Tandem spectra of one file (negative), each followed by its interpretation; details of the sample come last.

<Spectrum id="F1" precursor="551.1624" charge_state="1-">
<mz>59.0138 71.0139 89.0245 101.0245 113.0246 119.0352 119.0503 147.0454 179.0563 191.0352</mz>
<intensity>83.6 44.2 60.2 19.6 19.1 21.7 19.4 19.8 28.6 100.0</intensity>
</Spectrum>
C22H31O16-; most likely C22H32O16 as [M-H]-. No structure assigned. CE 27.5.
Peak assignments: m/z 191.0352 C10H7O4-; m/z 179.0563 C6H11O6-; m/z 147.0454 C9H7O2-; m/z 119.0503 C8H7O-; m/z 119.0352 C4H7O4-; m/z 113.0246 C5H5O3-; m/z 101.0245 C4H5O3-; m/z 89.0245 C3H5O3-; m/z 71.0139 C3H3O2-; m/z 59.0138 C2H3O2-

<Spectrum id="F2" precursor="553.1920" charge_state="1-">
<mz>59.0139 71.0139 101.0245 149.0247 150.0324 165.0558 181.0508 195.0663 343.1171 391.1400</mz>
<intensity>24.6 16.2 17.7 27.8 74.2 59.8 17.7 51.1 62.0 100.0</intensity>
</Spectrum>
C26H33O13-; most likely C26H34O13 as [M-H]-. No structure assigned. CE 27.5.
Peak assignments: m/z 391.1400 C20H23O8-; m/z 195.0663 C10H11O4-; m/z 181.0508 C9H9O4-; m/z 165.0558 C9H9O3-; m/z 150.0324 C8H6O3-•; m/z 149.0247 C8H5O3-; m/z 101.0245 C4H5O3-; m/z 71.0139 C3H3O2-; m/z 59.0139 C2H3O2-

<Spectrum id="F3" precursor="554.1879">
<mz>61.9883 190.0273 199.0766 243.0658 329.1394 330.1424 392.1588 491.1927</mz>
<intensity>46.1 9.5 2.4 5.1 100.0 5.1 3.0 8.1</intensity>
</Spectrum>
No annotation. CE 27.5.

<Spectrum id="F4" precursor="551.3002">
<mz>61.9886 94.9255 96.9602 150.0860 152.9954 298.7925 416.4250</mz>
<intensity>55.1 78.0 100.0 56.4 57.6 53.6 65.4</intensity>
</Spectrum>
No annotation. CE 27.5.

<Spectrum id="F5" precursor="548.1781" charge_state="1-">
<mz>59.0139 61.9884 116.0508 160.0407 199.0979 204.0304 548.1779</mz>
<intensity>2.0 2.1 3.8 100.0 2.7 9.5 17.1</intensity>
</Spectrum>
C26H30NO12-; most likely C26H31NO12 as [M-H]-. No structure assigned. CE 27.5.
Peak assignments: m/z 548.1779 C26H30NO12- precursor; m/z 204.0304 C10H6NO4-; m/z 160.0407 C9H6NO2-

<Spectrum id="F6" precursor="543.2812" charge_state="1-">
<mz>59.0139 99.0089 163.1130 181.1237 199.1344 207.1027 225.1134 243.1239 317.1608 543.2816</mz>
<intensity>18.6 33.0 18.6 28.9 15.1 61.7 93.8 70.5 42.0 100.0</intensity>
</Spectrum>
Ion formula C27H43O11-; adduct and structure open. CE 27.5.
Peak assignments: m/z 543.2816 C27H43O11- precursor; m/z 317.1608 C15H25O7-; m/z 243.1239 C12H19O5-; m/z 225.1134 C12H17O4-; m/z 207.1027 C12H15O3-; m/z 199.1344 C11H19O3-; m/z 181.1237 C11H17O2-; m/z 163.1130 C11H15O-; m/z 99.0089 C4H3O3-; m/z 59.0139 C2H3O2-

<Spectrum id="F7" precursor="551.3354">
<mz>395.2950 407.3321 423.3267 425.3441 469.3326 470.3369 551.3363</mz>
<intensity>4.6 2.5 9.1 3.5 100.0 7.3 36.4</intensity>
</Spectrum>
Not annotated. CE 27.5.

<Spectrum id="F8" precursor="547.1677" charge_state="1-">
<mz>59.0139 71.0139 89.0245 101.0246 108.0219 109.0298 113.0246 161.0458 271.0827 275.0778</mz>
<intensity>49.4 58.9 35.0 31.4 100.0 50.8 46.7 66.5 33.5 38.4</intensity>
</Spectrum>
Ion formula C23H31O15-; adduct and structure open. CE 27.5.
Peak assignments: m/z 275.0778 C11H15O8-; m/z 271.0827 C12H15O7-; m/z 161.0458 C6H9O5-; m/z 113.0246 C5H5O3-; m/z 109.0298 C6H5O2-; m/z 108.0219 C6H4O2-•; m/z 101.0246 C4H5O3-; m/z 89.0245 C3H5O3-; m/z 71.0139 C3H3O2-; m/z 59.0139 C2H3O2-

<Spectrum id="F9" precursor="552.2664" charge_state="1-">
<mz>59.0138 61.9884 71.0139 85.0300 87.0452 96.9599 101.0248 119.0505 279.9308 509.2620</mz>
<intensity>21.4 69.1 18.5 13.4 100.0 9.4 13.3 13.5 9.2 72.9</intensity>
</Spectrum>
Formula only (level 4): ion C24H42NO13-; adduct uncertain. CE 27.5.
Peak assignments: m/z 509.2620 C23H41O12- (HNCO lost); m/z 119.0505 C8H7O-; m/z 101.0248 C4H5O3-; m/z 87.0452 C4H7O2-; m/z 85.0300 C4H5O2-; m/z 71.0139 C3H3O2-; m/z 59.0138 C2H3O2-

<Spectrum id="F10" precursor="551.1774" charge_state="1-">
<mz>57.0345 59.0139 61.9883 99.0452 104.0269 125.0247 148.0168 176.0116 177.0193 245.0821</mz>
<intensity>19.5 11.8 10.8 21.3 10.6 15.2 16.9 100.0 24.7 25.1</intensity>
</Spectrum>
Ion formula C26H31O13-; adduct and structure open. CE 27.5.
Peak assignments: m/z 245.0821 C14H13O4-; m/z 177.0193 C9H5O4-; m/z 125.0247 C6H5O3-; m/z 104.0269 C7H4O-•; m/z 99.0452 C5H7O2-; m/z 59.0139 C2H3O2-; m/z 57.0345 C3H5O-

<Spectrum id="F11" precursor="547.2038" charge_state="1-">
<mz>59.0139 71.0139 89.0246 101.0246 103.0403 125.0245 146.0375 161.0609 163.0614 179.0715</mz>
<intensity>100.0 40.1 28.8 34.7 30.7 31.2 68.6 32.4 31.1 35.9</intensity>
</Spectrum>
Ion formula C24H35O14-; adduct and structure open. CE 27.5.
Peak assignments: m/z 179.0715 C10H11O3-; m/z 163.0614 C6H11O5-; m/z 161.0609 C10H9O2-; m/z 146.0375 C9H6O2-•; m/z 125.0245 C6H5O3-; m/z 103.0403 C4H7O3-; m/z 101.0246 C4H5O3-; m/z 89.0246 C3H5O3-; m/z 71.0139 C3H3O2-; m/z 59.0139 C2H3O2-

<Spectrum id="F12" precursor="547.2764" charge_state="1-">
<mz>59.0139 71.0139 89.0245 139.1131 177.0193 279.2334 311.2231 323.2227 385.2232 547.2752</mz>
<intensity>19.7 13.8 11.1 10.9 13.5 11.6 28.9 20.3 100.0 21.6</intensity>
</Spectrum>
Tentative composition C26H43O12-. CE 27.5.
Peak assignments: m/z 547.2752 C26H43O12- precursor; m/z 385.2232 C20H33O7-; m/z 323.2227 C19H31O4-; m/z 311.2231 C18H31O4-; m/z 279.2334 C18H31O2-; m/z 177.0193 C9H5O4-; m/z 139.1131 C9H15O-; m/z 89.0245 C3H5O3-; m/z 71.0139 C3H3O2-; m/z 59.0139 C2H3O2-

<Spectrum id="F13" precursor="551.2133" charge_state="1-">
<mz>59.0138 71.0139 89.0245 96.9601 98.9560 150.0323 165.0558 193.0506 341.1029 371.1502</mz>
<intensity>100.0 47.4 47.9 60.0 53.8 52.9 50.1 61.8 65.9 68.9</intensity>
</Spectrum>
Ion formula C27H35O12-; adduct and structure open. CE 27.5.
Peak assignments: m/z 371.1502 C21H23O6-; m/z 341.1029 C19H17O6-; m/z 193.0506 C10H9O4-; m/z 165.0558 C9H9O3-; m/z 150.0323 C8H6O3-•; m/z 89.0245 C3H5O3-; m/z 71.0139 C3H3O2-; m/z 59.0138 C2H3O2-

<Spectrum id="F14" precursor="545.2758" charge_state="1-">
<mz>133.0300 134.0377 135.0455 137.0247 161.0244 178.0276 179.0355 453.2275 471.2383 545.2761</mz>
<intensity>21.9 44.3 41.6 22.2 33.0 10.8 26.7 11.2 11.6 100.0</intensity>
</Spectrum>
Tentative composition C30H41O9-. CE 27.5.
Peak assignments: m/z 545.2761 C30H41O9- precursor; m/z 471.2383 C27H35O7- (C3H6O2 lost); m/z 453.2275 C27H33O6- (C3H8O3 lost); m/z 179.0355 C9H7O4-; m/z 178.0276 C9H6O4-•; m/z 161.0244 C9H5O3-; m/z 137.0247 C7H5O3-; m/z 135.0455 C8H7O2-; m/z 134.0377 C8H6O2-•; m/z 133.0300 C8H5O2-

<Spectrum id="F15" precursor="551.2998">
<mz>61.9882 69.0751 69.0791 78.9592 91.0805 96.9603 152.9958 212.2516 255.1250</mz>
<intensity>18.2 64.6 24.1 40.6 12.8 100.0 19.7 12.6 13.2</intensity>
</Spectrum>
Unknown. CE 27.5.

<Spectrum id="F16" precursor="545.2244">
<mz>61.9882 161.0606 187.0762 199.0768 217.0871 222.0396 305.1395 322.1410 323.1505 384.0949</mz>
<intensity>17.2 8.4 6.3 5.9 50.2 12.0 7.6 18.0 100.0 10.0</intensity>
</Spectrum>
No annotation. CE 27.5.

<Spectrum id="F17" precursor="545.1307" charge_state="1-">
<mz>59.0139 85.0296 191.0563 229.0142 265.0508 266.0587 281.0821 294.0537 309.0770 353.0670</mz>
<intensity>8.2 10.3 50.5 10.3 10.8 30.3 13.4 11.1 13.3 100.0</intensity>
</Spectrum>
Ion formula C26H25O13-; adduct and structure open. CE 27.5.
Peak assignments: m/z 353.0670 C19H13O7-; m/z 309.0770 C18H13O5-; m/z 294.0537 C17H10O5-•; m/z 281.0821 C17H13O4-; m/z 266.0587 C16H10O4-•; m/z 265.0508 C16H9O4-; m/z 191.0563 C7H11O6-; m/z 85.0296 C4H5O2-; m/z 59.0139 C2H3O2-

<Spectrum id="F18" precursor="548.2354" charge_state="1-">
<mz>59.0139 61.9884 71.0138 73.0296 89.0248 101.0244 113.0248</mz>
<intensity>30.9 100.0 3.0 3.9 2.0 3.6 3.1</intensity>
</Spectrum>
Tentative composition C24H38NO13-. CE 27.5.
Peak assignments: m/z 59.0139 C2H3O2-

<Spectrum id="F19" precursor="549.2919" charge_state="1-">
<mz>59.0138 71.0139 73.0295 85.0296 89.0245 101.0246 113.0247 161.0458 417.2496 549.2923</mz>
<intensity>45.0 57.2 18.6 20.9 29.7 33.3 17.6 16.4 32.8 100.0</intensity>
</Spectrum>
Ion formula C26H45O12-; adduct and structure open. CE 27.5.
Peak assignments: m/z 549.2923 C26H45O12- precursor; m/z 417.2496 C21H37O8-; m/z 161.0458 C6H9O5-; m/z 113.0247 C5H5O3-; m/z 101.0246 C4H5O3-; m/z 89.0245 C3H5O3-; m/z 85.0296 C4H5O2-; m/z 73.0295 C3H5O2-; m/z 71.0139 C3H3O2-; m/z 59.0138 C2H3O2-

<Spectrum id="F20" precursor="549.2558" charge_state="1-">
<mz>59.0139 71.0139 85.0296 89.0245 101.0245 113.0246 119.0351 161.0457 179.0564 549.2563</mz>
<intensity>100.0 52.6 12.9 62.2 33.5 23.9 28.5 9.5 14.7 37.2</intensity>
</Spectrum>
C25H41O13-; most likely C25H42O13 as [M-H]-. No structure assigned. CE 27.5.
Peak assignments: m/z 549.2563 C25H41O13- precursor; m/z 179.0564 C6H11O6-; m/z 161.0457 C6H9O5-; m/z 119.0351 C4H7O4-; m/z 113.0246 C5H5O3-; m/z 101.0245 C4H5O3-; m/z 89.0245 C3H5O3-; m/z 85.0296 C4H5O2-; m/z 71.0139 C3H3O2-; m/z 59.0139 C2H3O2-

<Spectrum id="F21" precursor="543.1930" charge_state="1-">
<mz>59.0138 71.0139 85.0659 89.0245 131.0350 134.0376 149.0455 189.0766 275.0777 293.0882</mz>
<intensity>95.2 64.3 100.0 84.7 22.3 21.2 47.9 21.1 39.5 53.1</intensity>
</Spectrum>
Tentative composition C21H35O16-. CE 27.5.
Peak assignments: m/z 293.0882 C11H17O9-; m/z 275.0777 C11H15O8-; m/z 189.0766 C8H13O5-; m/z 149.0455 C5H9O5-; m/z 134.0376 C8H6O2-•; m/z 131.0350 C5H7O4-; m/z 89.0245 C3H5O3-; m/z 85.0659 C5H9O-; m/z 71.0139 C3H3O2-; m/z 59.0138 C2H3O2-

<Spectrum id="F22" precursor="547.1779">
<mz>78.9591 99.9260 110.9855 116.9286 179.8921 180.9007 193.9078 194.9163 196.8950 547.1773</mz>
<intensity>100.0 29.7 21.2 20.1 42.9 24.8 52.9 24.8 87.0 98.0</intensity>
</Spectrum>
Unassigned. CE 27.5.

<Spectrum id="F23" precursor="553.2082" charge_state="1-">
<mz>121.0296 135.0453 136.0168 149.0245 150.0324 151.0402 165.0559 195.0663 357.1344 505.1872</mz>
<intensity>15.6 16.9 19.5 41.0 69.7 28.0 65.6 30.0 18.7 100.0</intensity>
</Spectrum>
C30H33O10-; most likely C30H34O10 as [M-H]-. No structure assigned. CE 27.5.
Peak assignments: m/z 505.1872 C29H29O8- (CH4O2 lost); m/z 357.1344 C20H21O6-; m/z 195.0663 C10H11O4-; m/z 165.0559 C9H9O3-; m/z 151.0402 C8H7O3-; m/z 150.0324 C8H6O3-•; m/z 149.0245 C8H5O3-; m/z 136.0168 C7H4O3-•; m/z 135.0453 C8H7O2-; m/z 121.0296 C7H5O2-

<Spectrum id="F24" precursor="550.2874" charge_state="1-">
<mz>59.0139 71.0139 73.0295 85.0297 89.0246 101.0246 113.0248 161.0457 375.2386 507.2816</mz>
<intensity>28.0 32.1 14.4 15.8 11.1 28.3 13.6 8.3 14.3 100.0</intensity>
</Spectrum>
Tentative composition C25H44NO12-. CE 27.5.
Peak assignments: m/z 507.2816 C24H43O11- (HNCO lost); m/z 375.2386 C19H35O7-; m/z 161.0457 C6H9O5-; m/z 113.0248 C5H5O3-; m/z 101.0246 C4H5O3-; m/z 89.0246 C3H5O3-; m/z 85.0297 C4H5O2-; m/z 73.0295 C3H5O2-; m/z 71.0139 C3H3O2-; m/z 59.0139 C2H3O2-

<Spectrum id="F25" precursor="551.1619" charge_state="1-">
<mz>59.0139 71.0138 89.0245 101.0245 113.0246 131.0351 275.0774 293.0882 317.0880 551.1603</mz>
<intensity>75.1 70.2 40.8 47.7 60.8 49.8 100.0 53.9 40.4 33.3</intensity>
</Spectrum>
Tentative composition C22H31O16-. CE 27.5.
Peak assignments: m/z 551.1603 C22H31O16- precursor; m/z 317.0880 C13H17O9-; m/z 293.0882 C11H17O9-; m/z 275.0774 C11H15O8-; m/z 131.0351 C5H7O4-; m/z 113.0246 C5H5O3-; m/z 101.0245 C4H5O3-; m/z 89.0245 C3H5O3-; m/z 71.0138 C3H3O2-; m/z 59.0139 C2H3O2-

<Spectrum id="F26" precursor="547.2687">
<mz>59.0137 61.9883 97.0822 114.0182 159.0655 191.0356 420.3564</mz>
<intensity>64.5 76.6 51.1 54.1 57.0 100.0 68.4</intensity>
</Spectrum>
Not annotated. CE 27.5.

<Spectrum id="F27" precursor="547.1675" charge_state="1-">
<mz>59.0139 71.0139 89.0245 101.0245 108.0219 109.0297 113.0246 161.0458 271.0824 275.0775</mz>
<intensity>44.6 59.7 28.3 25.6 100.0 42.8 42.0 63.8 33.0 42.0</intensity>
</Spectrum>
Ion formula C23H31O15-; adduct and structure open. CE 27.5.
Peak assignments: m/z 275.0775 C11H15O8-; m/z 271.0824 C12H15O7-; m/z 161.0458 C6H9O5-; m/z 113.0246 C5H5O3-; m/z 109.0297 C6H5O2-; m/z 108.0219 C6H4O2-•; m/z 101.0245 C4H5O3-; m/z 89.0245 C3H5O3-; m/z 71.0139 C3H3O2-; m/z 59.0139 C2H3O2-

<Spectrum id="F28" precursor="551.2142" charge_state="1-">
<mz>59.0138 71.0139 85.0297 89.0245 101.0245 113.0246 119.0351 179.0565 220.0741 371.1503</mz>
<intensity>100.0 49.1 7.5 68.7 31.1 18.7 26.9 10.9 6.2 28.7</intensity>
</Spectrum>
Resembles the [M-H]- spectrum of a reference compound (CC(C)=CCc1cc(OC2OC(CO)C(O)C(O)C2O)cc(CC=C(C)C)c1C(O)C(=O)O, m/z 465.2130); the precursor differs by +C3H2O3. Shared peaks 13, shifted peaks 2. That gives C27H36O12 ([M-H]-). The formula is firmer than the structure. CE 27.5.
Peak assignments: m/z 371.1503 C21H23O6-; m/z 179.0565 C6H11O6-; m/z 119.0351 C4H7O4-; m/z 113.0246 C5H5O3-; m/z 101.0245 C4H5O3-; m/z 89.0245 C3H5O3-; m/z 85.0297 C4H5O2-; m/z 71.0139 C3H3O2-; m/z 59.0138 C2H3O2-

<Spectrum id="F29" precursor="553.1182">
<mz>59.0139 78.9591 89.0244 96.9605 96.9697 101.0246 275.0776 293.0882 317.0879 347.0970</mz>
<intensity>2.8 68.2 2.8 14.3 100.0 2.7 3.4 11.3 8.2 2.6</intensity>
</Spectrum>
Not annotated. CE 27.5.

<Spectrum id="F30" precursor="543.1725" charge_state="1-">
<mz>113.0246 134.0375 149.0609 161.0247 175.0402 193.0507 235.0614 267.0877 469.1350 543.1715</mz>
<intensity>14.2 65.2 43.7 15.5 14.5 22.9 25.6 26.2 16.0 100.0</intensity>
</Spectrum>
Ion formula C24H31O14-; adduct and structure open. CE 27.5.
Peak assignments: m/z 543.1715 C24H31O14- precursor; m/z 469.1350 C21H25O12- (C3H6O2 lost); m/z 267.0877 C13H15O6-; m/z 235.0614 C12H11O5-; m/z 193.0507 C10H9O4-; m/z 175.0402 C10H7O3-; m/z 161.0247 C9H5O3-; m/z 149.0609 C9H9O2-; m/z 134.0375 C8H6O2-•; m/z 113.0246 C5H5O3-

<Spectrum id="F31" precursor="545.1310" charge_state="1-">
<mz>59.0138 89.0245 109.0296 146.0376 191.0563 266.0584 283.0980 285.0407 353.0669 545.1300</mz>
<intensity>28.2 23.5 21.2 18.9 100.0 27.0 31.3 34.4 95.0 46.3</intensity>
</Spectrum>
C26H25O13-; most likely C26H26O13 as [M-H]-. No structure assigned. CE 27.5.
Peak assignments: m/z 545.1300 C26H25O13- precursor; m/z 353.0669 C19H13O7-; m/z 285.0407 C15H9O6-; m/z 283.0980 C17H15O4-; m/z 266.0584 C16H10O4-•; m/z 191.0563 C7H11O6-; m/z 146.0376 C9H6O2-•; m/z 109.0296 C6H5O2-; m/z 89.0245 C3H5O3-; m/z 59.0138 C2H3O2-
Chance of each structure for C26H26O13 [M-H]-: 12% COC(=O)C1c2cc(C=CC(=O)OC3CC(O)(C(=O)O)CC(O)C3O)cc(O)c2OC1c1ccc(O)c(O)c1; 8% COc1cc(C2c3cc(O)c(O)cc3C=C(C(=O)OC3C(CC(=O)O)OCC(O)C3O)C2C(=O)O)ccc1O (in silico); 80% none of these

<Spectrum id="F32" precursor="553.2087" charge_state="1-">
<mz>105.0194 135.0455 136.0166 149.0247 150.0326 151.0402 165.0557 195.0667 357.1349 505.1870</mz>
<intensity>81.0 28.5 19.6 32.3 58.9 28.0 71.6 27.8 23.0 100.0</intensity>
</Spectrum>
Ion formula C30H33O10-; adduct and structure open. CE 27.5.
Peak assignments: m/z 505.1870 C29H29O8- (CH4O2 lost); m/z 357.1349 C20H21O6-; m/z 195.0667 C10H11O4-; m/z 165.0557 C9H9O3-; m/z 151.0402 C8H7O3-; m/z 150.0326 C8H6O3-•; m/z 149.0247 C8H5O3-; m/z 136.0166 C7H4O3-•; m/z 135.0455 C8H7O2-; m/z 105.0194 C3H5O4-

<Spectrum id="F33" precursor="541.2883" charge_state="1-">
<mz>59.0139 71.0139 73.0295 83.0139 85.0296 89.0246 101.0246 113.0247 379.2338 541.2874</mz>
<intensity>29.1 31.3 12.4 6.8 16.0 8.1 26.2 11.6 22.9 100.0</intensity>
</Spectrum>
C24H45O13-; most likely C22H42O11 as [M+CH3COO]-. No structure assigned. CE 27.5.
Peak assignments: m/z 541.2874 C24H45O13- precursor; m/z 379.2338 C18H35O8-; m/z 113.0247 C5H5O3-; m/z 101.0246 C4H5O3-; m/z 89.0246 C3H5O3-; m/z 85.0296 C4H5O2-; m/z 83.0139 C4H3O2-; m/z 73.0295 C3H5O2-; m/z 71.0139 C3H3O2-; m/z 59.0139 C2H3O2-

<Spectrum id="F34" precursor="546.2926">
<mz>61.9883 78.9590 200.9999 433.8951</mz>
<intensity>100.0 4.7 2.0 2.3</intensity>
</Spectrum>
No confident match or formula. CE 27.5.

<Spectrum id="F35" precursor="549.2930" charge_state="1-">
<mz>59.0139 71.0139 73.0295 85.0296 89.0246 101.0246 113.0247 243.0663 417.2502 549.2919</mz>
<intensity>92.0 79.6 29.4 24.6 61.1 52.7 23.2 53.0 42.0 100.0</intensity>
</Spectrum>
Ion formula C26H45O12-; adduct and structure open. CE 27.5.
Peak assignments: m/z 549.2919 C26H45O12- precursor; m/z 417.2502 C21H37O8-; m/z 243.0663 C14H11O4-; m/z 113.0247 C5H5O3-; m/z 101.0246 C4H5O3-; m/z 89.0246 C3H5O3-; m/z 85.0296 C4H5O2-; m/z 73.0295 C3H5O2-; m/z 71.0139 C3H3O2-; m/z 59.0139 C2H3O2-

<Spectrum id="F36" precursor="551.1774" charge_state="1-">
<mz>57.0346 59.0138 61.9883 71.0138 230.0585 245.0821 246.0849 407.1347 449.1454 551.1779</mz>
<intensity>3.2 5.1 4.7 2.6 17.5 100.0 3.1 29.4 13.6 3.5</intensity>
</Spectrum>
C26H31O13-; most likely C26H32O13 as [M-H]-. No structure assigned. CE 27.5.
Peak assignments: m/z 551.1779 C26H31O13- precursor; m/z 449.1454 C22H25O10-; m/z 407.1347 C20H23O9-; m/z 245.0821 C14H13O4-; m/z 230.0585 C13H10O4-•; m/z 59.0138 C2H3O2-

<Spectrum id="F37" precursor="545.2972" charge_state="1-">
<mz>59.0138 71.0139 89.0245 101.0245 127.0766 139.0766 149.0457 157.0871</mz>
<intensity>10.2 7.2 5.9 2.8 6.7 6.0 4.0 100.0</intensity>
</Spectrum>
Ion formula C27H45O11-; adduct and structure open. CE 27.5.
Peak assignments: m/z 157.0871 C8H13O3-; m/z 149.0457 C5H9O5-; m/z 139.0766 C8H11O2-; m/z 127.0766 C7H11O2-; m/z 89.0245 C3H5O3-; m/z 71.0139 C3H3O2-; m/z 59.0138 C2H3O2-
Chance of each structure for C26H44O9 [M+HCOO]-: 20% Mupirocin, CC(=CC(=O)OCCCCCCCCC(=O)O)CC1OCC(CC2OC2C(C)C(C)O)C(O)C1O; 3% CC(=CC(=O)OCCCCCCCCC(=O)O)CC1OCC2CC(C(O)C(C)C(C)O)OC2C1O; 77% none of these

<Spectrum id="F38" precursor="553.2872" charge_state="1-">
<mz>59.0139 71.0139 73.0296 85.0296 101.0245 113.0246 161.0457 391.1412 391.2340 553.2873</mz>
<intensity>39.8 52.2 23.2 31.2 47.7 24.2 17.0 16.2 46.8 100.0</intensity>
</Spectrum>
Ion formula C25H45O13-; adduct and structure open. CE 27.5.
Peak assignments: m/z 553.2873 C25H45O13- precursor; m/z 391.2340 C19H35O8-; m/z 161.0457 C6H9O5-; m/z 113.0246 C5H5O3-; m/z 101.0245 C4H5O3-; m/z 85.0296 C4H5O2-; m/z 73.0296 C3H5O2-; m/z 71.0139 C3H3O2-; m/z 59.0139 C2H3O2-

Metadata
Source given for the study: Clematis chinensis
MS platform: Q Exactive
Project: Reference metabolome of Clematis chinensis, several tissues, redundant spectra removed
